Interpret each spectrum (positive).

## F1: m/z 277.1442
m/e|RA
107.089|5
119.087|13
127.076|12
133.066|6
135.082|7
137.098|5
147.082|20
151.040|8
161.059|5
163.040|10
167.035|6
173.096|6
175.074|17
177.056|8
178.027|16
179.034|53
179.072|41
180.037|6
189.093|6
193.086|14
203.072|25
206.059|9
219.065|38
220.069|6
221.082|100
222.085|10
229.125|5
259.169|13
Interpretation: Likely formula C16H20O4 ([M+H]+, ion C16H21O4+). Confidence 0.90. Observed at 6.5 min.
Peak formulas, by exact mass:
221.082 C12H13O4+ (loss of C4H8)
203.072 C12H11O3+ (loss of C4H10O)
193.086 C11H13O3+ (loss of C5H8O)
179.072 C10H11O3+ (loss of C6H10O)
179.034 C9H7O4+ (loss of C7H14)
178.027 C9H6O4+•
177.056 C10H9O3+ (loss of C6H12O)
173.096 C12H13O+ (loss of C4H8O3)
167.035 C8H7O4+ (loss of C8H14)
163.040 C9H7O3+ (loss of C7H14O)
151.040 C8H7O3+ (loss of C8H14O)
147.082 C10H11O+ (loss of C6H10O3)
137.098 C9H13O+ (loss of C7H8O3)
135.082 C9H11O+ (loss of C7H10O3)
133.066 C9H9O+ (loss of C7H12O3)
127.076 C7H11O2+ (loss of C9H10O2)

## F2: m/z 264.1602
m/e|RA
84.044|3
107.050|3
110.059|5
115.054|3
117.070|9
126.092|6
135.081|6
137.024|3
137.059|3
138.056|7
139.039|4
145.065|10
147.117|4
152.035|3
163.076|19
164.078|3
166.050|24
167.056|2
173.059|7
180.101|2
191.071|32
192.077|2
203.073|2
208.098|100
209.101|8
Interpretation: Likely formula C15H21NO3 ([M+H]+, ion C15H22NO3+). Confidence 0.91. Observed at 6.7 min.
Peak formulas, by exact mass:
208.098 C11H14NO3+ (loss of C4H8)
191.071 C11H11O3+ (loss of C4H11N)
166.050 C8H8NO3+ (loss of C7H14)
163.076 C10H11O2+ (loss of C5H11NO)
145.065 C10H9O+ (loss of C5H13NO2)
138.056 C7H8NO2+ (loss of C8H14O)
135.081 C9H11O+ (loss of C6H11NO2)
126.092 C7H12NO+ (loss of C8H10O2)
117.070 C9H9+ (loss of C6H13NO3)

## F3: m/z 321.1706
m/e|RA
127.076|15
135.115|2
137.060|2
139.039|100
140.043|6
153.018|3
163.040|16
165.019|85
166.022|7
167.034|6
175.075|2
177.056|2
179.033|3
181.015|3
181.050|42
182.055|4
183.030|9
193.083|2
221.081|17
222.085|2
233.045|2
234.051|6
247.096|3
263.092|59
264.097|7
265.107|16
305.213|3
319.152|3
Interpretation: Likely formula C18H24O5 ([M+H]+, ion C18H25O5+). Confidence 0.93. Observed at 6.6 min.
Peak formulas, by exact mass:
265.107 C14H17O5+ (loss of C4H8)
263.092 C14H15O5+ (loss of C4H10)
221.081 C12H13O4+ (loss of C6H12O)
183.030 C8H7O5+ (loss of C10H18)
181.050 C9H9O4+ (loss of C9H16O)
167.034 C8H7O4+ (loss of C10H18O)
165.019 C8H5O4+ (loss of C10H20O)
163.040 C9H7O3+ (loss of C9H18O2)
139.039 C7H7O3+ (loss of C11H18O2)
127.076 C7H11O2+ (loss of C11H14O3)

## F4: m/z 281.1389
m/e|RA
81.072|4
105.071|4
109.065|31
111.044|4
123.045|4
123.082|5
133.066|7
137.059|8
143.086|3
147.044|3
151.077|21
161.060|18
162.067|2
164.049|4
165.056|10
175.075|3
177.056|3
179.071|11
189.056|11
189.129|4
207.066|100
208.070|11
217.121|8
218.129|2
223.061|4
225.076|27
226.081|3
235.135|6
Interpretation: Likely formula C15H20O5 ([M+H]+, ion C15H21O5+). Confidence 0.92. Observed at 6.8 min.
Peak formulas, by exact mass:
225.076 C11H13O5+ (loss of C4H8)
223.061 C11H11O5+ (loss of C4H10)
207.066 C11H11O4+ (loss of C4H10O)
189.129 C13H17O+ (loss of C2H4O4)
179.071 C10H11O3+ (loss of C5H10O2)
165.056 C9H9O3+ (loss of C6H12O2)
161.060 C10H9O2+ (loss of C5H12O3)
151.077 C9H11O2+ (loss of C6H10O3)
133.066 C9H9O+ (loss of C6H12O4)
123.082 C8H11O+ (loss of C7H10O4)
123.045 C7H7O2+ (loss of C8H14O3)
109.065 C7H9O+ (loss of C8H12O4)

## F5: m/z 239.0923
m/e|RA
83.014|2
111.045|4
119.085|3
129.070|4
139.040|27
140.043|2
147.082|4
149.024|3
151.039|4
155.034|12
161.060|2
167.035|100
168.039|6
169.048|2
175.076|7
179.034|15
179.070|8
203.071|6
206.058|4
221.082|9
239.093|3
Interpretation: The ion is C12H15O5+. Confidence 1.00. Observed at 6.5 min.
Peak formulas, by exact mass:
239.093 precursor
221.082 C12H13O4+ (loss of H2O)
203.071 C12H11O3+ (loss of 2 H2O)
179.034 C9H7O4+ (loss of C3H8O)
175.076 C11H11O2+ (loss of CH2O2 + H2O)
167.035 C8H7O4+ (loss of C4H8O)
155.034 C7H7O4+ (loss of C5H8O)
151.039 C8H7O3+ (loss of C4H8O2)
139.040 C7H7O3+ (loss of C5H8O2)

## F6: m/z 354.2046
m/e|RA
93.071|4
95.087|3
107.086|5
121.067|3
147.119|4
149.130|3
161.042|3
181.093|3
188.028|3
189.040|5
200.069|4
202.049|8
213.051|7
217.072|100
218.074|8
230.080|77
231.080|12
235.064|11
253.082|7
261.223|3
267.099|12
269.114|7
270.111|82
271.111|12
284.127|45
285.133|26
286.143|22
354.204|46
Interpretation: Likely formula C20H29NO3 ([M+Na]+, ion C20H29NNaO3+). Another ion of the same compound would help confirm this. Confidence 0.91. Observed at 6.7 min.
Peak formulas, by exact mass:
354.204 precursor
286.143 C15H21NNaO3+ (loss of C5H8)
284.127 C15H19NNaO3+ (loss of C5H10)
270.111 C14H17NNaO3+ (loss of C6H12)
230.080 C11H13NNaO3+ (loss of C9H16)
217.072 C10H12NNaO3+•
202.049 C9H9NNaO3+ (loss of C11H20)
200.069 C10H11NNaO2+ (loss of C10H18O)
107.086 C8H11+

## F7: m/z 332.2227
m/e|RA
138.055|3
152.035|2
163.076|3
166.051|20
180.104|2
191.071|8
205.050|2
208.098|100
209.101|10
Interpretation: The ion is C20H30NO3+. Confidence 0.99. Observed at 6.6 min.
Peak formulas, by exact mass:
208.098 C11H14NO3+ (loss of C9H16)
191.071 C11H11O3+ (loss of C9H19N)
166.051 C8H8NO3+ (loss of C12H22)

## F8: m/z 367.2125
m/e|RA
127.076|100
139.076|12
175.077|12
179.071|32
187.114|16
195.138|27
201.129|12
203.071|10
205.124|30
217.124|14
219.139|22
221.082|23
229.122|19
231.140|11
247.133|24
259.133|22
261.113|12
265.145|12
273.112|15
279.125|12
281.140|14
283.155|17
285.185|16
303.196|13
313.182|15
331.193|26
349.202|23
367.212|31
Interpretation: The ion is C20H31O6+. Confidence 0.99. Observed at 6.7 min.
Peak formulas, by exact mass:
367.212 precursor
349.202 C20H29O5+ (loss of H2O)
331.193 C20H27O4+ (loss of 2 H2O)
313.182 C20H25O3+ (loss of 3 H2O)
303.196 C19H27O3+ (loss of CH2O2 + H2O)
285.185 C19H25O2+ (loss of CH6O4)
283.155 C15H23O5+ (loss of C5H8O)
281.140 C15H21O5+ (loss of C5H10O)
279.125 C15H19O5+ (loss of C5H12O)
265.145 C15H21O4+ (loss of C5H10O2)
247.133 C15H19O3+ (loss of C5H12O3)
231.140 C15H19O2+ (loss of C5H12O4)
221.082 C12H13O4+ (loss of C8H18O2)
219.139 C14H19O2+ (loss of C6H12O4)
217.124 C14H17O2+ (loss of C6H14O4)
205.124 C13H17O2+ (loss of C7H14O4)
201.129 C14H17O+ (loss of C6H14O5)
195.138 C12H19O2+ (loss of C8H12O4)
179.071 C10H11O3+ (loss of C10H20O3)
175.077 C11H11O2+ (loss of C9H20O4)
139.076 C8H11O2+
127.076 C7H11O2+

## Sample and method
Source given for the study: food fermentation metagenome
MS platform: maXis
Preparation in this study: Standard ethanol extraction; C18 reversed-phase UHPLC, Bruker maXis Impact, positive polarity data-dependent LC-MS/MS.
Food description: Styrian Golding hops pellet
Material: Grain_mixtures_zoo_foods_other_plant
Extract: ethanol
Method: maXis Impact, C18 RP-UHPLC, positive mode LC-MS/MS
Dose: 10 uL injection
Data set: GFOP - Food - Plate4 fermented
